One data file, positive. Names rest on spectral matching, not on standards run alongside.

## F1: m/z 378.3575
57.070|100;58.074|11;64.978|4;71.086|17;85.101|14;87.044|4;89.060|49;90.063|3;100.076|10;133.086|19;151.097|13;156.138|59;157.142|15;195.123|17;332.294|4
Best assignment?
The ion is C21H48NO4+. Class: Organooxygen compounds. Eluted at 2.7 min.
Annotated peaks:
- 156.138 C9H18NO+
- 151.097 C6H15O4+
- 85.101 C6H13+
- 71.086 C5H11+
- 57.070 C4H9+

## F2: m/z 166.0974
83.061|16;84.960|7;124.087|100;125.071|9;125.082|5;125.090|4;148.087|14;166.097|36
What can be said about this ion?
Likely formula C8H11N3O ([M+H]+, ion C8H12N3O+). Eluted at 3.2 min.
Structure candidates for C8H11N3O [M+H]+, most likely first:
- N-(2,5-dimethylpyrimidin-4-yl)acetamide, CC(=O)Nc1nc(C)ncc1C (in silico) 0.09
- CC(=O)Nc1cnc(C)nc1C (in silico) 0.04
- CC(=O)Nc1nc(C)cnc1C (in silico) 0.04
- not listed 0.83
Annotated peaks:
- 166.097 C8H12N3O+ precursor
- 148.087 C8H10N3+ (H2O lost)
- 125.071 C6H9N2O+ (C2H3N lost)
- 124.087 C6H10N3+ (C2H2O lost)
- 83.061 C4H7N2+ (C4H5NO lost)

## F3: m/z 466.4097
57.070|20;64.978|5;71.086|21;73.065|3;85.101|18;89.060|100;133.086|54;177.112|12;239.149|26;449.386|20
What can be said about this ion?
Likely formula C25H52O6 ([M+NH4]+, ion C25H56NO6+). Class: Organooxygen compounds. Eluted at 2.8 min.
Structure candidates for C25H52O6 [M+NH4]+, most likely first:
- CCCCCCCCCCCCCCCOCCOCCOCCOCCOCCO 0.30
- not listed 0.70
Annotated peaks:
- 449.386 C25H53O6+ (NH3 lost)
- 239.149 C10H23O6+
- 85.101 C6H13+
- 71.086 C5H11+
- 57.070 C4H9+

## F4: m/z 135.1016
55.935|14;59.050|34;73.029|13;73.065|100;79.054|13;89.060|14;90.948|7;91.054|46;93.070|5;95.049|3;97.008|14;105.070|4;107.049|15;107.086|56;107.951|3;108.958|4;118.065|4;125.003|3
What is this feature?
Likely formula C6H14O3 ([M+H]+, ion C6H15O3+). Eluted at 9.3 min.
Structure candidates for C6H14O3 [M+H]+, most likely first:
- 2-(2-Ethoxyethoxy)ethanol, CCOCCOCCO 0.28
- not listed 0.72
Annotated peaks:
- 89.060 C4H9O2+ (C2H6O lost)
- 73.065 C4H9O+ (C2H6O2 lost)
- 73.029 C3H5O2+ (C3H10O lost)
- 59.050 C3H7O+ (C3H8O2 lost)

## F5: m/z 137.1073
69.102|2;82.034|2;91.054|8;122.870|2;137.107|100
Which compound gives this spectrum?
Likely formula C8H12N2 ([M+H]+, ion C8H13N2+). Eluted at 5.5 min.
Structure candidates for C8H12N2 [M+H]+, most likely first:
- Cc1cc(N)c(N)cc1C 0.28
- NCc1cccc(CN)c1 0.08
- 3-(aminomethyl)cyclohepta-1,3,6-trien-1-amine, NCC1=CCC=CC(N)=C1 0.06
- not listed 0.58
Annotated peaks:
- 137.107 C8H13N2+ precursor
- 91.054 C7H7+ (CH6N2 lost)

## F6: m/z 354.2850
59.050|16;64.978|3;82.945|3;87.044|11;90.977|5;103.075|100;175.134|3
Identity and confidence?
Likely formula C17H36O6 ([M+NH4]+, ion C17H40NO6+). Eluted at 2.9 min.
Structure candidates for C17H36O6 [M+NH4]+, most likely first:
- CCCCOCCOCCOCOCCOCCOCCCC 0.24
- not listed 0.76
Annotated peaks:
- 103.075 C5H11O2+
- 87.044 C4H7O2+
- 59.050 C3H7O+

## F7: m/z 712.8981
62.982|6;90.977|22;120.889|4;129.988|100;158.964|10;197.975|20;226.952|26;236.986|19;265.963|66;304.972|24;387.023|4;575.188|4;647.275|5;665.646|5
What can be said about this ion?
Unassigned. Eluted at 3.7 min.

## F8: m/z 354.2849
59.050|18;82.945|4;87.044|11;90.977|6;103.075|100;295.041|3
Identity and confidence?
Likely formula C17H36O6 ([M+NH4]+, ion C17H40NO6+). Eluted at 3.4 min.
Structure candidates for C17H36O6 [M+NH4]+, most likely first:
- CCCCOCCOCCOCOCCOCCOCCCC 0.24
- not listed 0.76
Annotated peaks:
- 103.075 C5H11O2+
- 87.044 C4H7O2+
- 59.050 C3H7O+

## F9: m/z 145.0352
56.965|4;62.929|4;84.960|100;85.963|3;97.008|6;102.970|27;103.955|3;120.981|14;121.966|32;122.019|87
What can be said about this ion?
No annotation. Eluted at 7.3 min.

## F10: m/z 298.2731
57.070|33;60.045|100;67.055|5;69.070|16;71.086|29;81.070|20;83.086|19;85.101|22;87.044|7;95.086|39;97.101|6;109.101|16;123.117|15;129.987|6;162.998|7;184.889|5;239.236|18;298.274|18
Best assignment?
The ion is C18H36NO2+. Eluted at 2.7 min.
Structure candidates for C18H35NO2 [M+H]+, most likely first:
- N-(2-oxoethyl)hexadecanamide, CCCCCCCCCCCCCCCC(=O)NCC=O 0.14
- not listed 0.86
Annotated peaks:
- 298.274 C18H36NO2+ precursor
- 239.236 C16H31O+ (C2H5NO lost)
- 123.117 C9H15+
- 109.101 C8H13+
- 97.101 C7H13+
- 95.086 C7H11+
- 87.044 C4H7O2+
- 85.101 C6H13+
- 83.086 C6H11+
- 81.070 C6H9+
- 71.086 C5H11+
- 69.070 C5H9+
- 67.055 C5H7+
- 60.045 C2H6NO+
- 57.070 C4H9+

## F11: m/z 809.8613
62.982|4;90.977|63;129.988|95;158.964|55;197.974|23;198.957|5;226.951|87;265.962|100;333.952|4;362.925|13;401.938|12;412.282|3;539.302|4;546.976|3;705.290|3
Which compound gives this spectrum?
Not annotated. Eluted at 4.7 min.

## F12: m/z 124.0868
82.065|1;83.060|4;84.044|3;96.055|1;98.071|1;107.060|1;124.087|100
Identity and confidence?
The ion is C6H10N3+. Eluted at 4.2 min.
Annotated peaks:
- 124.087 C6H10N3+ precursor
- 107.060 C6H7N2+ (NH3 lost)
- 98.071 C4H8N3+ (C2H2 lost)
- 96.055 C4H6N3+ (C2H4 lost)
- 83.060 C4H7N2+ (C2H3N lost)
- 82.065 C5H8N+ (CH2N2 lost)

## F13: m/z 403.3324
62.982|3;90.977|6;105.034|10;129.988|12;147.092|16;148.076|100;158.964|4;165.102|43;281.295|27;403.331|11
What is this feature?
Likely formula C25H42N2O2 ([M+H]+, ion C25H43N2O2+). Eluted at 2.8 min.
Annotated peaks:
- 403.331 C25H43N2O2+ precursor
- 281.295 C18H37N2+
- 165.102 C9H13N2O+
- 148.076 C9H10NO+
- 147.092 C9H11N2+
- 105.034 C7H5O+

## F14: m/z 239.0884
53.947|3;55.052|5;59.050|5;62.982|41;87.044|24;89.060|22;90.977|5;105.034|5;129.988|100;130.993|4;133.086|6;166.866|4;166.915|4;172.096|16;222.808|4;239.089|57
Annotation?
The ion is C10H16NaO5+. Another ion of the same compound would help confirm this. Eluted at 5.6 min.
Annotated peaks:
- 239.089 C10H16NaO5+ precursor
- 133.086 C6H13O3+
- 105.034 C7H5O+
- 89.060 C4H9O2+
- 87.044 C4H7O2+
- 59.050 C3H7O+

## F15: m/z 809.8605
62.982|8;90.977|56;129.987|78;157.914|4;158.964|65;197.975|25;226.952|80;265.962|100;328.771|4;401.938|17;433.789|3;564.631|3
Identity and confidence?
No annotation. Eluted at 4.0 min.

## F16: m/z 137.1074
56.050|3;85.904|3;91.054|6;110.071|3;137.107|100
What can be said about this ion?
Likely formula C8H12N2 ([M+H]+, ion C8H13N2+). Eluted at 4.4 min.
Structure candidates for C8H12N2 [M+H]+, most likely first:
- (2-methylazepin-2-yl)methanamine, CC1(CN)C=CC=CC=N1 0.26
- NCc1cccc(CN)c1 0.10
- 7a-methyl-1,2,3,3a-tetrahydrobenzimidazole, CC12C=CC=CC1NCN2 0.10
- Cc1cc(N)c(N)cc1C 0.05
- not listed 0.49
Annotated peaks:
- 137.107 C8H13N2+ precursor
- 91.054 C7H7+ (CH6N2 lost)
- 56.050 C3H6N+ (C5H7N lost)

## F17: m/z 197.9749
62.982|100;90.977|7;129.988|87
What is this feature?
Unassigned. Eluted at 2.9 min.

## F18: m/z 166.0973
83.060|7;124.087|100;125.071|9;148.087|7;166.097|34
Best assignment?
Likely formula C8H11N3O ([M+H]+, ion C8H12N3O+). Eluted at 4.1 min.
Structure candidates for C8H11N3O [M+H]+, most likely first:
- N-(2,5-dimethylpyrimidin-4-yl)acetamide, CC(=O)Nc1nc(C)ncc1C (in silico) 0.09
- CC(=O)Nc1cnc(C)nc1C (in silico) 0.04
- CC(=O)Nc1nc(C)cnc1C (in silico) 0.04
- not listed 0.83
Annotated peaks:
- 166.097 C8H12N3O+ precursor
- 148.087 C8H10N3+ (H2O lost)
- 125.071 C6H9N2O+ (C2H3N lost)
- 124.087 C6H10N3+ (C2H2O lost)
- 83.060 C4H7N2+ (C4H5NO lost)

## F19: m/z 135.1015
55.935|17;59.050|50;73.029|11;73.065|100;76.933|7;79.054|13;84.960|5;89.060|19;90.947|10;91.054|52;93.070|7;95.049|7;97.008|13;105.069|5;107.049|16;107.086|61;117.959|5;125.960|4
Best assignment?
Likely formula C6H14O3 ([M+H]+, ion C6H15O3+). Eluted at 7.2 min.
Structure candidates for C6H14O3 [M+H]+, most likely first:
- 2-(2-Ethoxyethoxy)ethanol, CCOCCOCCO 0.28
- not listed 0.72
Annotated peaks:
- 89.060 C4H9O2+ (C2H6O lost)
- 73.065 C4H9O+ (C2H6O2 lost)
- 73.029 C3H5O2+ (C3H10O lost)
- 59.050 C3H7O+ (C3H8O2 lost)

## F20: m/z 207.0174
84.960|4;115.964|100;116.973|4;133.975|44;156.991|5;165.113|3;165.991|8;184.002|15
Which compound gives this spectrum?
No confident match or formula. Eluted at 6.1 min.

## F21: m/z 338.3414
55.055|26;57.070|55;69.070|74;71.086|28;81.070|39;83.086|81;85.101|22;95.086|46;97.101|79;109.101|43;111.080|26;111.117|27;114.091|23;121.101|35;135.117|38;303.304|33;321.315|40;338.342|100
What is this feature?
Lipid FA 22:1 amide (C22H43NO, [M+H]+), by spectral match. The chain is known only by its carbons and double bonds. Eluted at 2.8 min.
Annotated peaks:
- 338.342 C22H44NO+ precursor
- 321.315 C22H41O+ (NH3 lost)
- 303.304 C22H39+ (H2O + NH3 lost)
- 135.117 C10H15+
- 121.101 C9H13+
- 114.091 C6H12NO+
- 111.117 C8H15+
- 111.080 C7H11O+
- 109.101 C8H13+
- 97.101 C7H13+
- 95.086 C7H11+
- 85.101 C6H13+
- 83.086 C6H11+
- 81.070 C6H9+
- 71.086 C5H11+
- 69.070 C5H9+
- 57.070 C4H9+
- 55.055 C4H7+

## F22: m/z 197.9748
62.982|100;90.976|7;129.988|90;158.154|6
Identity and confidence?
Not annotated. Eluted at 5.2 min.

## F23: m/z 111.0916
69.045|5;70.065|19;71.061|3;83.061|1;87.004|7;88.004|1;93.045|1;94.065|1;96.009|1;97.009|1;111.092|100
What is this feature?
The ion is C6H11N2+. Eluted at 5.8 min.
Annotated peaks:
- 111.092 C6H11N2+ precursor
- 94.065 C6H8N+ (NH3 lost)
- 83.061 C4H7N2+ (C2H4 lost)
- 71.061 C3H7N2+ (C3H4 lost)
- 70.065 C4H8N+ (C2H3N lost)
- 69.045 C3H5N2+ (C3H6 lost)

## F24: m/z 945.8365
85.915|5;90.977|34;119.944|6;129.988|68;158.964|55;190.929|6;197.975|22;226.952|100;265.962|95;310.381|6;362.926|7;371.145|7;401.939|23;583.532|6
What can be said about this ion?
Unknown. Eluted at 4.0 min.

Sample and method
Acquired on: Q Exactive
Run details: run type: blank; method: C18 RP UHPLC positive, Q Exactive
Dataset: Neurogerm Core buffer-stored samples.
Tags: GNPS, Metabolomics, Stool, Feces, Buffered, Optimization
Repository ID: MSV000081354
